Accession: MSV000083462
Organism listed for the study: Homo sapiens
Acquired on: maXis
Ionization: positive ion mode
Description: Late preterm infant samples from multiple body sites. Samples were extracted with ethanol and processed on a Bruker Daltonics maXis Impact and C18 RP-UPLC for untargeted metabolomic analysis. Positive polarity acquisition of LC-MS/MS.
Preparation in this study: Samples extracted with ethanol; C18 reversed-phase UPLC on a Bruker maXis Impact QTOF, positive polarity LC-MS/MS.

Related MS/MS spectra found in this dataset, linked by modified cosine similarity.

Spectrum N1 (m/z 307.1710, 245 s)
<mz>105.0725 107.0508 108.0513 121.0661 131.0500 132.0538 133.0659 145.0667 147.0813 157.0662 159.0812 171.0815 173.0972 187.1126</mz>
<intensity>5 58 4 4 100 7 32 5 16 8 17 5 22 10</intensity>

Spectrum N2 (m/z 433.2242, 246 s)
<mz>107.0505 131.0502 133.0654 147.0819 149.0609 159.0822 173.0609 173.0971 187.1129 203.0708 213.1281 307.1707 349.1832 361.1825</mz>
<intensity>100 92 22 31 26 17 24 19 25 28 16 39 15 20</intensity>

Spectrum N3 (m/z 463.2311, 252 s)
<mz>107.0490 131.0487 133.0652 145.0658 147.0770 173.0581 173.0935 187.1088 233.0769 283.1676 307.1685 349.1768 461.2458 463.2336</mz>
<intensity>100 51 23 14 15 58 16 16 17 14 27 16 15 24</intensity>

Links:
N3 - N2: 30.0069 (+CH2O)
N2 - N1: 126.0533 (+C3H10O5)

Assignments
N3: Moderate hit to 2-[1,7-bis(4-hydroxyphenyl)heptan-3-yloxy]-6-(hydroxymethyl)oxane-3,4,5-triol, OCC1OC(OC(CCCCc2ccc(O)cc2)CCc2ccc(O)cc2)C(O)C(O)C1O; C25H34O8 as [M+H]+. The formula is firmer than the structure. Compound class: Phenylpropanoids and polyketides > Diarylheptanoids.
N2: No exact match. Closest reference: 2-[1,7-bis(4-hydroxyphenyl)heptan-3-yloxy]-6-(hydroxymethyl)oxane-3,4,5-triol, OCC1OC(OC(CCCCc2ccc(O)cc2)CCc2ccc(O)cc2)C(O)C(O)C1O ([M+H]+ 463.2326), shifted by -30.0106 (-CH2O). 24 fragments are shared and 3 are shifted. So [M+H]+ of C24H32O7. The scaffold is a hypothesis.
N1: Ion formula C21H23O2+; adduct and structure open. May be an in-source fragment of N2.
